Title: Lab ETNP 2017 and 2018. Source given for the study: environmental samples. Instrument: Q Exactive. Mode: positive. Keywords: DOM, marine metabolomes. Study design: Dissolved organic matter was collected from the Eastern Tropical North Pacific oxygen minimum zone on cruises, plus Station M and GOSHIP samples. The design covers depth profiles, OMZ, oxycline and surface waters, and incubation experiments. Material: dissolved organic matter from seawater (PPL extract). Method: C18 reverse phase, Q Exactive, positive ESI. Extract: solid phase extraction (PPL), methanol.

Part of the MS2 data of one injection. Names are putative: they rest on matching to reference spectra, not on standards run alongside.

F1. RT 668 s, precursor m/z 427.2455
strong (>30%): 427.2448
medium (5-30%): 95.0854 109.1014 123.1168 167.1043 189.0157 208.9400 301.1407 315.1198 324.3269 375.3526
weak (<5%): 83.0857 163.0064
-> Ion C24H36NaO5+, likely [M+Na]+ of C24H36O5; structure open. Likely class: Benzene and substituted derivatives. Estimated probability 0.91.
Annotated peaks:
  83.0857 = C6H11+
  95.0854 = C7H11+
  109.1014 = C8H13+
  123.1168 = C9H15+
  167.1043 = C8H16NaO2+
  189.0157 = C8H6NaO4+
  301.1407 = C16H22NaO4+
  315.1198 = C16H20NaO5+
  427.2448 = C24H36NaO5+ (precursor)

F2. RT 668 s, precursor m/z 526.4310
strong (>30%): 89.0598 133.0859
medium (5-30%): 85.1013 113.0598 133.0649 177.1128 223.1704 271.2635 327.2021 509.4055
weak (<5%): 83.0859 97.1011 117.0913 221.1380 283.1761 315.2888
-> Ion C27H60NO8+, likely [M+NH4]+ of C27H56O8; structure open. Likely class: Organooxygen compounds. Estimated probability 0.93.
Structure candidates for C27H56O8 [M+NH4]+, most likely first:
  CCCCCCCCCCCCCOCCOCCOCCOCCOCCOCCOCCO 0.30
  CC(C)CCCCCCCCCCOCCOCCOCCOCCOCCOCCOCCO 0.16
  other 0.54
Annotated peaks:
  85.1013 = C6H13+
  97.1011 = C7H13+
  113.0598 = C6H9O2+
  117.0913 = C6H13O2+
  133.0649 = C9H9O+
  271.2635 = C17H35O2+
  327.2021 = C14H31O8+
  509.4055 = C27H57O8+

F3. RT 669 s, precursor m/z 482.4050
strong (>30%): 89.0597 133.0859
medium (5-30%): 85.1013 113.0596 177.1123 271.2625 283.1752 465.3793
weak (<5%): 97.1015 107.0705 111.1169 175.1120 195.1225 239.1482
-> Ion C25H56NO7+, likely [M+NH4]+ of C25H52O7; structure open. Likely class: Organooxygen compounds. Estimated probability 0.97.
Structure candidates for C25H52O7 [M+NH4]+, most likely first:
  CCCCCCCCCCCCCOCCOCCOCCOCCOCCOCCO 0.30
  CC(C)CCCCCCCCCCOCCOCCOCCOCCOCCOCCO 0.09
  other 0.61
Annotated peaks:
  85.1013 = C6H13+
  97.1015 = C7H13+
  113.0596 = C6H9O2+
  195.1225 = C8H19O5+
  239.1482 = C10H23O6+
  283.1752 = C12H27O7+
  465.3793 = C25H53O7+

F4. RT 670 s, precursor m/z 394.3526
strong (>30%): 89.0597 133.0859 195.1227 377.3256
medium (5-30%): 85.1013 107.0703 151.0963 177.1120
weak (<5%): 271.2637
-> Ion C21H48NO5+, likely [M+NH4]+ of C21H44O5; structure open. Likely class: Organooxygen compounds. Estimated probability 0.95.
Structure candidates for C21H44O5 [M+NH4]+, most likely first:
  2-[2-[2-(2-tridecoxyethoxy)ethoxy]ethoxy]ethanol, CCCCCCCCCCCCCOCCOCCOCCOCCO 0.13
  2-[2-[2-(2-tridecan-7-yloxyethoxy)ethoxy]ethoxy]ethanol, CCCCCCC(CCCCCC)OCCOCCOCCOCCO 0.06
  CCCCCCCCCCCC(C)OCCOCCOCCOCCO (in silico) 0.04
  other 0.77
Annotated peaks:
  85.1013 = C6H13+
  107.0703 = C4H11O3+
  151.0963 = C6H15O4+
  195.1227 = C8H19O5+
  377.3256 = C21H45O5+

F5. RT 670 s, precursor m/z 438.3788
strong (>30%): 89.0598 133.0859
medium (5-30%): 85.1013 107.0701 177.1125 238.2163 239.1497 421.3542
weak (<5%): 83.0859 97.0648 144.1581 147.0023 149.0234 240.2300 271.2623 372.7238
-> Ion C23H52NO6+, likely [M+NH4]+ of C23H48O6; structure open. Likely class: Organooxygen compounds. Estimated probability 0.96.
Structure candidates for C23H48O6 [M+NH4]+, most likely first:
  2-[2-[2-[2-(2-tridecoxyethoxy)ethoxy]ethoxy]ethoxy]ethanol, CCCCCCCCCCCCCOCCOCCOCCOCCOCCO 0.30
  other 0.70
Annotated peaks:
  83.0859 = C6H11+
  85.1013 = C6H13+
  97.0648 = C6H9O+
  107.0701 = C4H11O3+
  238.2163 = C15H28NO+
  239.1497 = C10H23O6+

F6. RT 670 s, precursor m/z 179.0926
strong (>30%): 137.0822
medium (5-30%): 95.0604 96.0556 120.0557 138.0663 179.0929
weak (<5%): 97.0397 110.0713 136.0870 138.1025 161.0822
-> Ion formula C8H11N4O+; adduct and structure open. Estimated probability 0.96.
Annotated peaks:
  95.0604 = C5H7N2+
  96.0556 = C4H6N3+
  97.0397 = C4H5N2O+
  110.0713 = C5H8N3+
  120.0557 = C6H6N3+
  137.0822 = C6H9N4+
  138.0663 = C6H8N3O+
  179.0929 = C8H11N4O+ (precursor)

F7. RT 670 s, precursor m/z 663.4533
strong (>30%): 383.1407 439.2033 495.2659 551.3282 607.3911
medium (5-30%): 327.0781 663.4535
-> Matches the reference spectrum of Tris(2,4-di-tert-butylphenyl)phosphate. Formula C42H63O4P, ion [M+H]+, structure CC(C)(C)c1ccc(OP(=O)(Oc2ccc(C(C)(C)C)cc2C(C)(C)C)Oc2ccc(C(C)(C)C)cc2C(C)(C)C)c(C(C)(C)C)c1. Belongs to Organic phosphoric acids and derivatives.
Annotated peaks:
  383.1407 = C22H24O4P+
  439.2033 = C26H32O4P+
  495.2659 = C30H40O4P+
  551.3282 = C34H48O4P+
  607.3911 = C38H56O4P+
  663.4535 = C42H64O4P+ (precursor)

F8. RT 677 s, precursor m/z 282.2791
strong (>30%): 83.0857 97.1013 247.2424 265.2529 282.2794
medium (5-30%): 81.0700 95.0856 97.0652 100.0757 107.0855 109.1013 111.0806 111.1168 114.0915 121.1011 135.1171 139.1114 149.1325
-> Lipid FA 18:1 amide (C18H35NO, [M+H]+), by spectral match. (fatty acid amide).
Annotated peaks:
  81.0700 = C6H9+
  83.0857 = C6H11+
  95.0856 = C7H11+
  97.0652 = C6H9O+
  97.1013 = C7H13+
  100.0757 = C5H10NO+
  107.0855 = C8H11+
  109.1013 = C8H13+
  111.0806 = C7H11O+
  111.1168 = C8H15+
  114.0915 = C6H12NO+
  121.1011 = C9H13+
  135.1171 = C10H15+
  139.1114 = C9H15O+
  149.1325 = C11H17+
  247.2424 = C18H31+
  265.2529 = C18H33O+
  282.2794 = C18H36NO+ (precursor)

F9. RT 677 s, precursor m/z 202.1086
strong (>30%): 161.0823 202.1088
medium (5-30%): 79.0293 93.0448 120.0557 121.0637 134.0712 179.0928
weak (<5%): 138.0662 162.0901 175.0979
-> Ion formula C10H12N5+; adduct and structure open. Estimated probability 0.99.
Annotated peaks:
  79.0293 = C4H3N2+
  93.0448 = C5H5N2+
  120.0557 = C6H6N3+
  134.0712 = C7H8N3+
  161.0823 = C8H9N4+
  175.0979 = C9H11N4+
  202.1088 = C10H12N5+ (precursor)

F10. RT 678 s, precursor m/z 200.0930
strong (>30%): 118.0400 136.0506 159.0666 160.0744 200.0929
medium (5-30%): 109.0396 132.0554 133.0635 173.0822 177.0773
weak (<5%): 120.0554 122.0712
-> Ion formula C10H10N5+; adduct and structure open. Estimated probability 0.93.
Annotated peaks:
  118.0400 = C6H4N3+
  132.0554 = C7H6N3+
  133.0635 = C7H7N3+•
  159.0666 = C8H7N4+
  160.0744 = C8H8N4+•
  173.0822 = C9H9N4+
  200.0929 = C10H10N5+ (precursor)

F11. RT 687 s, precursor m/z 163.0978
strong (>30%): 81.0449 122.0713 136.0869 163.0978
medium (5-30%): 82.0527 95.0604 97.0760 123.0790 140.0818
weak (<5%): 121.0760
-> Ion formula C8H11N4+; adduct and structure open. Estimated probability 1.00.
Annotated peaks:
  81.0449 = C4H5N2+
  95.0604 = C5H7N2+
  97.0760 = C5H9N2+
  121.0760 = C7H9N2+
  122.0713 = C6H8N3+
  123.0790 = C6H9N3+•
  136.0869 = C7H10N3+
  163.0978 = C8H11N4+ (precursor)

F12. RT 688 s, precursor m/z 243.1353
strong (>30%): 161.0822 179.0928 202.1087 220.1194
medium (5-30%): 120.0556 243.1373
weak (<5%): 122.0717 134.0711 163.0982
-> Ion formula C12H15N6+; adduct and structure open. This ion alone may not settle the call. Estimated probability 0.97.
Annotated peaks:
  120.0556 = C6H6N3+
  161.0822 = C8H9N4+
  202.1087 = C10H12N5+
  243.1373 = C12H15N6+ (precursor)

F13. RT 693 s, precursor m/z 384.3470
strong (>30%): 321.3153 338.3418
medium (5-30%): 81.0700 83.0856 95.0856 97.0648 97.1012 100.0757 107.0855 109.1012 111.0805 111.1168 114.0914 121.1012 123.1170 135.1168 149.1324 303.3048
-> Ion C23H46NO3+, likely [M+H]+ of C23H45NO3; structure open. Estimated probability 0.98.
Structure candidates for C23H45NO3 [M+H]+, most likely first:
  23-amino-23-oxotricosanoic acid, NC(=O)CCCCCCCCCCCCCCCCCCCCCC(=O)O 0.14
  other 0.86
Annotated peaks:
  81.0700 = C6H9+
  83.0856 = C6H11+
  95.0856 = C7H11+
  97.0648 = C6H9O+
  97.1012 = C7H13+
  100.0757 = C5H10NO+
  107.0855 = C8H11+
  109.1012 = C8H13+
  111.0805 = C7H11O+
  111.1168 = C8H15+
  114.0914 = C6H12NO+
  121.1012 = C9H13+
  123.1170 = C9H15+
  135.1168 = C10H15+
  149.1324 = C11H17+
  303.3048 = C22H39+
  321.3153 = C22H41O+
  338.3418 = C22H44NO+

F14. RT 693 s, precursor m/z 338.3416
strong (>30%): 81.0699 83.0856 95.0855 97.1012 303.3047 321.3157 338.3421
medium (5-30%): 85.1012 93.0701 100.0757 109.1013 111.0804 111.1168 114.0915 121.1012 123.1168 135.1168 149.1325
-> Ion formula C22H44NO+; adduct and structure open. Likely class: Fatty Acyls. Estimated probability 1.00.
Annotated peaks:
  81.0699 = C6H9+
  83.0856 = C6H11+
  85.1012 = C6H13+
  93.0701 = C7H9+
  95.0855 = C7H11+
  97.1012 = C7H13+
  100.0757 = C5H10NO+
  109.1013 = C8H13+
  111.0804 = C7H11O+
  111.1168 = C8H15+
  114.0915 = C6H12NO+
  121.1012 = C9H13+
  123.1168 = C9H15+
  135.1168 = C10H15+
  149.1325 = C11H17+
  303.3047 = C22H39+
  321.3157 = C22H41O+
  338.3421 = C22H44NO+ (precursor)

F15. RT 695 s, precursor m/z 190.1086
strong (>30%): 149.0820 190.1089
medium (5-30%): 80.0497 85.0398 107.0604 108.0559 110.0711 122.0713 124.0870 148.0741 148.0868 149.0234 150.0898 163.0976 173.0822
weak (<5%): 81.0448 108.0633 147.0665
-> Ion formula C9H12N5+; adduct and structure open. Estimated probability 0.99.
Annotated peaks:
  80.0497 = C5H6N+
  81.0448 = C4H5N2+
  107.0604 = C6H7N2+
  108.0559 = C5H6N3+
  110.0711 = C5H8N3+
  122.0713 = C6H8N3+
  124.0870 = C6H10N3+
  148.0868 = C8H10N3+
  149.0820 = C7H9N4+
  150.0898 = C7H10N4+•
  163.0976 = C8H11N4+
  173.0822 = C9H9N4+
  190.1089 = C9H12N5+ (precursor)

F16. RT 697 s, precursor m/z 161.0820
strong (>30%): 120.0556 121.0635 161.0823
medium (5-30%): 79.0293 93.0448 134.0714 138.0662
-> Ion formula C8H9N4+; adduct and structure open. Estimated probability 1.00.
Annotated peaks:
  79.0293 = C4H3N2+
  93.0448 = C5H5N2+
  120.0556 = C6H6N3+
  121.0635 = C6H7N3+•
  134.0714 = C7H8N3+
  161.0823 = C8H9N4+ (precursor)

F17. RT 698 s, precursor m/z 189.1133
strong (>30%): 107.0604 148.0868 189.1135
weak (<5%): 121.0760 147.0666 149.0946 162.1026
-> Ion formula C10H13N4+; adduct and structure open. Estimated probability 0.99.
Annotated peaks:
  107.0604 = C6H7N2+
  148.0868 = C8H10N3+
  189.1135 = C10H13N4+ (precursor)

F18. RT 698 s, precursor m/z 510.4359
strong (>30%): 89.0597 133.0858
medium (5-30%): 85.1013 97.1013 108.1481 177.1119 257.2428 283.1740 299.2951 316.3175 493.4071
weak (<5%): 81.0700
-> Ion C27H60NO7+, likely [M+NH4]+ of C27H56O7; structure open. Likely class: Organooxygen compounds. Estimated probability 0.97.
Structure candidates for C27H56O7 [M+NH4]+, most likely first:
  CCCCCCCCCCCCCCCOCCOCCOCCOCCOCCOCCO 0.50
  other 0.50
Annotated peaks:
  81.0700 = C6H9+
  85.1013 = C6H13+
  97.1013 = C7H13+

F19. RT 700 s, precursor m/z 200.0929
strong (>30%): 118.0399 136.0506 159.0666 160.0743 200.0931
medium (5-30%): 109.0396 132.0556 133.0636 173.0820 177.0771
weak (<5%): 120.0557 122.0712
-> Ion formula C10H10N5+; adduct and structure open. Estimated probability 0.93.
Annotated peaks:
  118.0399 = C6H4N3+
  132.0556 = C7H6N3+
  133.0636 = C7H7N3+•
  159.0666 = C8H7N4+
  160.0743 = C8H8N4+•
  173.0820 = C9H9N4+
  200.0931 = C10H10N5+ (precursor)

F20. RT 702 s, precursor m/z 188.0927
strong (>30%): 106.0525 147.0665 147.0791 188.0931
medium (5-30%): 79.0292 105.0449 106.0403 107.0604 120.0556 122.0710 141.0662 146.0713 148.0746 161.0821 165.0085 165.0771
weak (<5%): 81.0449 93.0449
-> Ion formula C9H10N5+; adduct and structure open. Estimated probability 0.98.
Annotated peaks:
  79.0292 = C4H3N2+
  81.0449 = C4H5N2+
  93.0449 = C5H5N2+
  105.0449 = C6H5N2+
  106.0403 = C5H4N3+
  106.0525 = C6H6N2+•
  107.0604 = C6H7N2+
  120.0556 = C6H6N3+
  122.0710 = C6H8N3+
  146.0713 = C8H8N3+
  147.0665 = C7H7N4+
  147.0791 = C8H9N3+•
  161.0821 = C8H9N4+
  188.0931 = C9H10N5+ (precursor)

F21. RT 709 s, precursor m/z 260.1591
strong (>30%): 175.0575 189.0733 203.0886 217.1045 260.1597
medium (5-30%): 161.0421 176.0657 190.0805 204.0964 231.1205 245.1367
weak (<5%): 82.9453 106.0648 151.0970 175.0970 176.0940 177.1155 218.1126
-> Unassigned.

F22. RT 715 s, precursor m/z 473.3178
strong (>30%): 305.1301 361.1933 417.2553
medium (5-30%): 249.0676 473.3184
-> Ion C29H46O3P+, likely [M+H]+ of C29H45O3P; structure open. Likely class: Benzene and substituted derivatives. Estimated probability 0.92.
Structure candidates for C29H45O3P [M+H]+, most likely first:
  CC(C)(C)c1ccc(OP(C)(=O)Oc2ccc(C(C)(C)C)cc2C(C)(C)C)c(C(C)(C)C)c1 0.25
  bis(2,4-ditert-butylphenyl) methyl phosphite, COP(Oc1ccc(C(C)(C)C)cc1C(C)(C)C)Oc1ccc(C(C)(C)C)cc1C(C)(C)C 0.14
  Cc1cc(C(C)(C)C)c(OP(O)Oc2ccc(C(C)(C)C)cc2C(C)(C)C)c(C(C)(C)C)c1 0.11
  other 0.50
Annotated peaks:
  249.0676 = C13H14O3P+
  305.1301 = C17H22O3P+
  361.1933 = C21H30O3P+
  417.2553 = C25H38O3P+
  473.3184 = C29H46O3P+ (precursor)

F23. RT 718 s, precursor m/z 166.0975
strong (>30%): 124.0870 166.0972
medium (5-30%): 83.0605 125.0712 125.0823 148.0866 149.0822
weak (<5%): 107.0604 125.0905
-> Ion C8H12N3O+, likely [M+H]+ of C8H11N3O; structure open. Estimated probability 0.90.
Structure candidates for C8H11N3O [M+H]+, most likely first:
  N-(2,5-dimethylpyrimidin-4-yl)acetamide, CC(=O)Nc1nc(C)ncc1C (in silico) 0.09
  CC(=O)Nc1cnc(C)nc1C (in silico) 0.04
  CC(=O)Nc1nc(C)cnc1C (in silico) 0.04
  other 0.83
Annotated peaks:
  83.0605 = C4H7N2+
  107.0604 = C6H7N2+
  124.0870 = C6H10N3+
  125.0712 = C6H9N2O+
  148.0866 = C8H10N3+
  166.0972 = C8H12N3O+ (precursor)

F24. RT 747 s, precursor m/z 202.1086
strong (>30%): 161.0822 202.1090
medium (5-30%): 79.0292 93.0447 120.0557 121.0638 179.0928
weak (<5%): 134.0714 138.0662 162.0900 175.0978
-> Ion formula C10H12N5+; adduct and structure open. Estimated probability 0.99.
Annotated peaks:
  79.0292 = C4H3N2+
  93.0447 = C5H5N2+
  120.0557 = C6H6N3+
  134.0714 = C7H8N3+
  161.0822 = C8H9N4+
  175.0978 = C9H11N4+
  202.1090 = C10H12N5+ (precursor)

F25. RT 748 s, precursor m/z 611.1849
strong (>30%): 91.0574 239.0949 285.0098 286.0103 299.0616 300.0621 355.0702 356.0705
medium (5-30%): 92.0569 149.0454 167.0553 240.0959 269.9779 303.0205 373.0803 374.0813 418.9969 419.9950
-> Unknown.

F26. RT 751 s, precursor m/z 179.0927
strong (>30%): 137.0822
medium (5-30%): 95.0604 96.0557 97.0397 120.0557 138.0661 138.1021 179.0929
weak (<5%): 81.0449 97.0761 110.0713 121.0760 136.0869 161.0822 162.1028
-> Ion formula C8H11N4O+; adduct and structure open. Estimated probability 0.96.
Annotated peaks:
  95.0604 = C5H7N2+
  96.0557 = C4H6N3+
  97.0397 = C4H5N2O+
  120.0557 = C6H6N3+
  137.0822 = C6H9N4+
  138.0661 = C6H8N3O+
  161.0822 = C8H9N4+
  179.0929 = C8H11N4O+ (precursor)

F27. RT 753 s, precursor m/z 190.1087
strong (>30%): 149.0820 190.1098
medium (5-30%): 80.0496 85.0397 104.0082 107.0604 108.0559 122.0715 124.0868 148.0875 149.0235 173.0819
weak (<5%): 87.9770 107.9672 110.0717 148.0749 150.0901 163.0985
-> Ion formula C9H12N5+; adduct and structure open. Estimated probability 0.99.
Annotated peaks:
  80.0496 = C5H6N+
  107.0604 = C6H7N2+
  108.0559 = C5H6N3+
  122.0715 = C6H8N3+
  124.0868 = C6H10N3+
  148.0875 = C8H10N3+
  149.0820 = C7H9N4+
  163.0985 = C8H11N4+
  173.0819 = C9H9N4+
  190.1098 = C9H12N5+ (precursor)

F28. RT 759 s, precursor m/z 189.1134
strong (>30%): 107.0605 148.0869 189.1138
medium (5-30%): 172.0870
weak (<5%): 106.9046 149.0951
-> Ion formula C10H13N4+; adduct and structure open. Estimated probability 0.99.
Annotated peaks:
  107.0605 = C6H7N2+
  148.0869 = C8H10N3+
  172.0870 = C10H10N3+
  189.1138 = C10H13N4+ (precursor)

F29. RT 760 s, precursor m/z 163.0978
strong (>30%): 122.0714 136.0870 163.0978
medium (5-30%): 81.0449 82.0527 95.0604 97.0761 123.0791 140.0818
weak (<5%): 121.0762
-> Ion formula C8H11N4+; adduct and structure open. Estimated probability 1.00.
Annotated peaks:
  81.0449 = C4H5N2+
  95.0604 = C5H7N2+
  97.0761 = C5H9N2+
  122.0714 = C6H8N3+
  123.0791 = C6H9N3+•
  136.0870 = C7H10N3+
  163.0978 = C8H11N4+ (precursor)

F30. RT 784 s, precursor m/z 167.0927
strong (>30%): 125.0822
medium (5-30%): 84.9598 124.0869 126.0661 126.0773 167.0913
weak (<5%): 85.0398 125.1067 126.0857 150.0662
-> Ion formula C7H11N4O+; adduct and structure open. Likely class: Organonitrogen compounds. Estimated probability 0.98.
Annotated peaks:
  85.0398 = C3H5N2O+
  124.0869 = C6H10N3+
  125.0822 = C5H9N4+
  126.0661 = C5H8N3O+
  150.0662 = C7H8N3O+
  167.0913 = C7H11N4O+ (precursor)

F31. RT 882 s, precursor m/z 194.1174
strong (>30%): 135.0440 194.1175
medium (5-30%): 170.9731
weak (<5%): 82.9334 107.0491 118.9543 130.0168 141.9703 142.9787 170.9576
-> Ion formula C11H16NO2+; adduct and structure open. Estimated probability 0.96.
Structure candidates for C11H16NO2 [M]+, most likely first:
  (4-carboxyphenyl)methyl-trimethylazanium, C[N+](C)(C)Cc1ccc(C(=O)O)cc1 0.29
  other 0.71
Annotated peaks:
  107.0491 = C7H7O+
  135.0440 = C8H7O2+
  194.1175 = C11H16NO2+ (precursor)
